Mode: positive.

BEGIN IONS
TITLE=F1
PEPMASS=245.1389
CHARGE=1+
119.0860 6 C9H11+
121.1015 100 C9H13+
122.1049 10
135.1174 4 C10H15+
145.1017 4 C11H13+
149.0964 6 C10H13O+ loss of C2H8O4
163.1119 21 C11H15O+ loss of CH6O4
181.1226 15 C11H17O2+ loss of CH2O2 + H2O
191.1072 23 C12H15O2+ loss of 3 H2O
192.1105 4
209.1177 8 C12H17O3+ loss of 2 H2O
227.1280 15 C12H19O4+ loss of H2O
END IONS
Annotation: C12H21O5+; most likely C12H20O5 as [M+H]+. No structure assigned. RT = 155 s

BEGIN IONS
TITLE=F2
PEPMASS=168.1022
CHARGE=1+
84.9598 27
89.0598 11
100.1121 8
102.9704 7
107.0493 100 C7H7O+ loss of C2H7NO
107.0856 7 C8H11+ loss of CH3NO2
108.0524 10
109.0650 16 C7H9O+ loss of C2H5NO
110.0603 8 C6H8NO+ loss of C3H6O
118.0352 7
123.0444 6 C7H7O2+ loss of C2H7N
123.0807 8 C8H11O+ loss of CH3NO
124.1124 15 C8H14N+ loss of CO2
125.0714 10
125.1080 12
126.0553 28 C6H8NO2+ loss of C3H6
126.0666 8
128.0196 33
128.0710 7 C6H10NO2+ loss of C3H4
130.9822 13
134.0605 9 C8H8NO+ loss of CH6O
144.9979 30
146.0302 27
150.0554 11
151.0619 8
151.0756 6 C9H11O2+ loss of NH3
152.0709 54 C8H10NO2+ loss of CH4
168.1021 22 C9H14NO2+ (precursor)
END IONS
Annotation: Composition C9H14NO2+; not identified further. RT = 21 s

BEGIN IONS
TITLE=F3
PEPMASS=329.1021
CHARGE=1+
133.0652 37 C9H9O+
179.0344 4 C9H7O4+
191.0344 100 C10H7O4+
192.0377 13
END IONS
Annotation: C18H17O6+; most likely C18H16O6 as [M+H]+. No structure assigned. RT = 194 s

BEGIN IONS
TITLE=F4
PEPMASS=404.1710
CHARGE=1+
91.8877 7
91.8904 8
120.0814 5 C8H10N+
132.0810 7 C9H10N+
133.0653 38 C9H9O+
149.0602 100 C9H9O2+
150.0636 11
151.0394 8 C8H7O3+
159.0919 6
165.0555 4 C9H9O3+
177.0551 18 C10H9O3+
187.0872 13
193.0502 8 C10H9O4+
205.0501 23 C11H9O4+
219.0664 4 C12H11O4+
238.1080 6 C12H16NO4+
246.1240 16
250.1078 21 C13H16NO4+
271.0965 28 C16H15O4+
274.1198 10 C16H18O4+•
313.1079 12 C18H17O5+ loss of C3H9NO2
341.1026 7 C19H17O6+ loss of C2H9NO
348.0681 5
357.1342 6 C20H21O6+ loss of CH5NO
386.1609 17 C21H24NO6+ loss of H2O
404.1704 12 C21H26NO7+ (precursor)
END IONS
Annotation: Composition C21H26NO7+; not identified further. RT = 174 s

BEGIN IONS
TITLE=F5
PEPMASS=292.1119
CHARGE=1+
73.0287 13 C3H5O2+
119.0165 100 C4H7O2S+
120.0200 6
130.0656 17 C9H8N+
136.0430 6 C4H10NO2S+
174.1030 74 C10H12N3+
175.1064 8
202.0691 5 C12H12NS+ loss of C2H6N2O2
292.1116 91 C14H18N3O2S+ (precursor)
END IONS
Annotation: C14H18N3O2S+; most likely C14H17N3O2S as [M+H]+. No structure assigned. RT = 159 s

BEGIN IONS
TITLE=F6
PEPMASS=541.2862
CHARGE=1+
70.0655 11 C4H8N+
72.0811 3 C4H10N+
79.0545 8 C6H7+
84.0809 11 C5H10N+
86.0966 8 C5H12N+
87.0919 10 C4H11N2+
99.0918 24 C5H11N2+
107.0857 48 C8H11+
108.0892 3
123.0267 5
150.0375 37 C8H8NS+
176.0532 4 C10H10NS+
182.0816 39
193.0799 57 C10H13N2S+
194.0832 6
219.0952 18
331.2021 13 C17H29F2N2S+
349.2124 3
374.2443 43
375.2282 26
375.2487 8
376.2310 4
392.2547 77
393.2582 20
541.2859 100 C23H43F2N4O6S+ (precursor)
END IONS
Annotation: Level 4: C23H43F2N4O6S+. RT = 127 s

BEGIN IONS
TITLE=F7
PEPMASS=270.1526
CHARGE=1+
149.0837 5
182.0818 5
196.0797 100 C10H14NOS+ loss of C4H10O
197.0833 13
252.1422 5 C14H22NOS+ loss of H2O
270.1523 15 C14H24NO2S+ (precursor)
END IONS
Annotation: C14H24NO2S+; most likely C14H23NO2S as [M+H]+. No structure assigned. RT = 164 s.
Chance of each structure for C14H23NO2S [M+H]+: CSc1cc(C(O)C(C)NC(C)(C)C)ccc1O (in silico) 0.13; other 0.87

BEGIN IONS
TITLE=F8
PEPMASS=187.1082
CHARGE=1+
70.0655 15 C4H8N+
72.0811 8 C4H10N+
84.0809 5 C5H10N+
114.0916 6 C6H12NO+ loss of C2H3NO2
116.0708 8 C5H10NO2+ loss of C3H5NO
141.1026 51 C7H13N2O+ loss of CH2O2
142.0866 100 C7H12NO2+ loss of CH3NO
187.1082 9 C8H15N2O3+ (precursor)
END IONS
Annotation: C8H15N2O3+; most likely C8H14N2O3 as [M+H]+. No structure assigned. RT = 14 s.
Chance of each structure for C8H14N2O3 [M+H]+: 1-(1-amino-1-oxopropan-2-yl)pyrrolidine-2-carboxylic acid, CC(C(N)=O)N1CCCC1C(=O)O 0.13; 2-[(2S)-2-carbamoylpyrrolidin-1-yl]propanoic acid, CC(C(=O)O)N1CCCC1C(N)=O 0.07; Alanyl-proline, CC(N)C(=O)N1CCCC1C(=O)O 0.06; other 0.74

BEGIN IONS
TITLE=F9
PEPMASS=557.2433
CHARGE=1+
58.0656 5 C3H8N+
70.0655 11 C4H8N+
72.0811 5 C4H10N+
79.0545 19 C6H7+
82.0653 14 C5H8N+
84.0810 6 C5H10N+
91.8889 10
105.0702 6 C8H9+
107.0857 100 C8H11+
108.0890 8
109.0649 7 C7H9O+
136.0763 6 C8H10NO+
164.0706 5 C9H10NO2+
182.0817 80 C9H12NO3+
209.0383 44
235.0537 55 C11H11N2O2S+
236.0568 5
237.0702 5
252.0803 28 C11H14N3O2S+
264.0804 71
265.0837 10
288.1594 4 C17H22NO3+
331.2026 12 C19H27N2O3+
358.1590 5
455.1748 25 C23H27N4O4S+
539.2345 52 C28H35N4O5S+ loss of H2O
540.2377 20
557.2431 51 C28H37N4O6S+ (precursor)
END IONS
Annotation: C28H37N4O6S+; most likely C28H36N4O6S as [M+H]+. No structure assigned. Likely class: Benzothiazoles. RT = 142 s

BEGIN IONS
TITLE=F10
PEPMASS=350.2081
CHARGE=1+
81.0703 5 C6H9+
86.0967 11 C5H12N+
89.0598 8
90.9770 5
97.0649 6 C6H9O+
101.9843 5
105.0701 10 C8H9+
113.9958 5
120.0811 100 C8H10N+
121.0844 9
121.1016 9 C9H13+
132.1022 6 C6H14NO2+
133.0652 85 C9H9O+
149.0598 6 C9H9O2+
151.0392 27 C8H7O3+
157.1337 8 C8H17N2O+
162.2084 5
177.0546 5 C10H9O3+
191.1183 39 C11H15N2O+
192.1218 10
195.0657 31 C10H11O4+
213.0768 7
219.1130 13 C12H15N2O2+
271.0970 45
279.1716 5 C15H23N2O3+ loss of C3H5NO
289.1468 7
315.1234 12
333.1334 5
END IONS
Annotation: C18H28N3O4+; most likely C18H27N3O4 as [M+H]+. No structure assigned. RT = 167 s

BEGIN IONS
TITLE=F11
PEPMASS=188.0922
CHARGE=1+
70.0655 10 C4H8N+
72.0811 12 C4H10N+
84.0809 12 C5H10N+
100.0758 5 C5H10NO+ loss of C3H4O3
114.0916 6 C6H12NO+ loss of C2H2O3
116.0708 4 C5H10NO2+ loss of C3H4O2
129.1025 5
130.0866 8 C6H12NO2+ loss of C2H2O2
141.1027 27
142.0866 100 C7H12NO2+ loss of CH2O2
143.0899 8
188.0922 20 C8H14NO4+ (precursor)
END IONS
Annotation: Composition C8H14NO4+; not identified further. Likely class: Carboxylic acids and derivatives. RT = 14 s

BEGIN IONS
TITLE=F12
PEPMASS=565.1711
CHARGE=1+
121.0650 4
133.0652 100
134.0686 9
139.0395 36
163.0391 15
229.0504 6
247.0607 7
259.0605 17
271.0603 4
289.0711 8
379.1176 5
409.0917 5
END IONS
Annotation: No annotation. RT = 170 s

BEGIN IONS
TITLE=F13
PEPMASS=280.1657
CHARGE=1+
57.0703 6 C4H9+
61.9635 5
82.9451 13
87.0442 9 C4H7O2+
95.0856 7 C7H11+
120.0810 21 C8H10N+
121.1013 11 C9H13+
135.1169 5 C10H15+
137.0963 7 C9H13O+
149.0237 22 C8H5O3+
164.0824 5 C8H10N3O+
217.0977 13 C12H13N2O2+ loss of C2H9NO
235.1080 100 C12H15N2O3+ loss of C2H7N
236.1120 12
249.1585 6
END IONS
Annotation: Composition C14H22N3O3+; not identified further. RT = 166 s

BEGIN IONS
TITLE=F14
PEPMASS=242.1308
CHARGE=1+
57.0704 5 C4H9+ from *C(C)(C)C
168.0577 100 C9H11ClN+ loss of C4H10O
169.0610 8
170.0547 16
186.0685 21 C9H13ClNO+ from *NC(C)C(O)c1cccc(Cl)c1
242.1307 16 C13H21ClNO+ (precursor)
END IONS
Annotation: C13H20ClNO, seen as [M+H]+; assigned to threo-Dihydrobupropion, CC(NC(C)(C)C)C(O)c1cccc(Cl)c1. RT = 178 s.
Chance of each structure for C13H20ClNO [M+H]+: threo-Dihydrobupropion, CC(NC(C)(C)C)C(O)c1cccc(Cl)c1 0.96; other 0.04

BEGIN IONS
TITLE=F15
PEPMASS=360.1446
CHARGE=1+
133.0652 100 C9H9O+
134.0686 8
177.0550 29 C10H9O3+
205.0499 48 C11H9O4+
206.0534 9
206.1178 5 C12H16NO2+
210.0768 4 C10H12NO4+
222.0762 18 C11H12NO4+
297.1123 19 C18H17O4+ loss of CH5NO2
325.1063 14
342.1341 17 C19H20NO5+ loss of H2O
END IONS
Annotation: Composition C19H22NO6+; not identified further. RT = 181 s

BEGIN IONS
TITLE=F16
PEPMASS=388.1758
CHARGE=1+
70.0655 4 C4H8N+
133.0652 100 C9H9O+
134.0686 10
165.0552 5 C9H9O3+
177.0551 31 C10H9O3+
193.0504 7 C10H9O4+
205.0500 35 C11H9O4+
206.0536 5
238.1078 22 C12H16NO4+
250.1077 33 C13H16NO4+
251.1109 5
297.1125 14 C18H17O4+ loss of C3H9NO2
325.1078 11 C19H17O5+ loss of C2H9NO
370.1656 23 C21H24NO5+ loss of H2O
371.1688 8
388.1752 12 C21H26NO6+ (precursor)
END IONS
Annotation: Tentative composition C21H26NO6+. RT = 195 s

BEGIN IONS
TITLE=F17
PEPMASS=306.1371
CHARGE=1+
87.0264 22 C4H7S+
95.0858 18 C7H11+
100.0218 9 C4H6NS+
124.0760 51 C7H10NO+
126.0918 15 C7H12NO+
138.0919 12 C8H12NO+
146.0274 35 C5H8NO2S+
158.0273 8 C6H8NO2S+
164.0709 69 C9H10NO2+
166.0868 27 C9H12NO2+
172.0429 20 C7H10NO2S+
173.1079 18
180.1022 96 C10H14NO2+
181.0241 17
181.1057 15
182.0817 25 C9H12NO3+
184.0972 21 C9H14NO3+
189.0554 30
201.0949 68 C10H17O2S+
202.0987 10
228.1053 45 C11H18NO2S+ loss of C2H6O3
242.1215 24 C12H20NO2S+ loss of CH2O2 + H2O
260.1320 12 C12H22NO3S+ loss of CH2O2
263.1035 14
288.1265 78 C13H22NO4S+ loss of H2O
288.7435 10
289.1292 15
306.1376 100 C13H24NO5S+ (precursor)
END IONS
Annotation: C13H24NO5S+; most likely C13H23NO5S as [M+H]+. No structure assigned. RT = 176 s

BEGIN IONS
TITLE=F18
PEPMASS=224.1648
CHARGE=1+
113.9641 14
137.9648 6
141.9590 12
150.0917 100 C9H12NO+ loss of C4H10O
151.0951 7
155.9750 18
156.9827 4
159.9693 10
165.0550 5
168.1024 9 C9H14NO2+ loss of C4H8
177.9568 9
184.9699 4
200.9730 11
224.1646 14 C13H22NO2+ (precursor)
END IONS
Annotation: C13H22NO2+; most likely C13H21NO2 as [M+H]+. No structure assigned. RT = 124 s.
Chance of each structure for C13H21NO2 [M+H]+: 4-[2-(tert-butylamino)-1-hydroxyethyl]-2-methylphenol, Cc1cc(C(O)CNC(C)(C)C)ccc1O 0.44; other 0.56

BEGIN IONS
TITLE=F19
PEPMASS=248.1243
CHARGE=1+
70.0655 30 C4H8N+
113.0711 31 C5H9N2O+
139.0870 18 C7H11N2O+
141.1026 8 C7H13N2O+
142.0866 6 C7H12NO2+
185.0925 100 C8H13N2O3+ loss of CH5NO2
186.0959 8
213.0874 7 C9H13N2O4+ loss of H2O + NH3
231.0977 53 C9H15N2O5+ loss of NH3
232.1014 6
248.1242 9 C9H18N3O5+ (precursor)
END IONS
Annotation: [M+H]+ of C9H17N3O5; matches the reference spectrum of CC(NC(CCCNC(N)=O)C(=O)O)C(=O)O. RT = 15 s

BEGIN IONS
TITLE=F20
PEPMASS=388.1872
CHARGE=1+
70.0655 100 C4H8N+
86.0966 9 C5H12N+
89.0598 21
91.8893 5
112.0872 20 C5H10N3+
120.0811 5 C8H10N+
129.1027 5 C6H13N2O+
133.0652 14 C9H9O+
133.0864 19
220.1085 6 C11H14N3O2+
232.1076 4 C12H14N3O2+
250.1186 5 C12H16N3O3+
352.1668 7 C20H22N3O3+ loss of 2 H2O
370.1766 13 C20H24N3O4+ loss of H2O
371.1794 5
388.1870 81 C20H26N3O5+ (precursor)
END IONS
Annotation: Tentative composition C20H26N3O5+. This ion alone may not settle the call. RT = 145 s

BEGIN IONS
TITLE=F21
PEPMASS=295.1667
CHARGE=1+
80.9481 8
86.0965 18 C5H12N+
90.9768 12
91.0545 5 C7H7+
119.0497 5 C8H7O+
136.0762 100 C8H10NO+
137.0795 13
232.9235 6
295.1662 7 C15H23N2O4+ (precursor)
END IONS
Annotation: Level 3: C15H22N2O4 | [M+H]+ | H-Tyr-Ile-OH or isomer | CCC(C)C(NC(=O)C(N)Cc1ccc(O)cc1)C(=O)O Alternative with the same formula: H-Tyr-Leu-OH (CC(C)CC(NC(=O)C(N)Cc1ccc(O)cc1)C(=O)O). RT = 87 s

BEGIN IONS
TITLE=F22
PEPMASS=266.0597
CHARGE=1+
56.0501 12 C3H6N+
57.0705 6
81.0701 6 C6H9+
84.9598 7
95.0857 8
108.9943 6
120.0810 100 C8H10N+
121.0845 11
128.9987 5
131.9377 6
137.0600 7 C8H9O2+
140.1869 6
182.1286 6
209.0384 36 C9H9N2O2S+ loss of C2H3NO
223.0177 6 C9H7N2O3S+ loss of C2H5N
238.0648 27 C10H12N3O2S+ loss of CO
239.0679 6
266.0596 79 C11H12N3O3S+ (precursor)
END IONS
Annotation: C11H12N3O3S+; most likely C11H11N3O3S as [M+H]+. No structure assigned. RT = 96 s.
Chance of each structure for C11H11N3O3S [M+H]+: 4-(1,1-dioxo-1,2-benzothiazol-3-yl)piperazin-2-one, O=C1CN(C2=NS(=O)(=O)c3ccccc32)CCN1 0.31; other 0.69

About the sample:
Organism or sample type: Homo sapiens
MS platform: Q Exactive
Study design: Untargeted LC-MS metabolomics of stool samples from people with inflammatory bowel disease. The runs include solvent blanks and pooled QC mixes alongside the fecal samples. No intervention or comparison groups are defined.
Preparation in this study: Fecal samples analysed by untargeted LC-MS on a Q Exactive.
Material: feces
Clinical group: inflammatory bowel disease
Project: IBD Stool Samples Metabolomics
Accession: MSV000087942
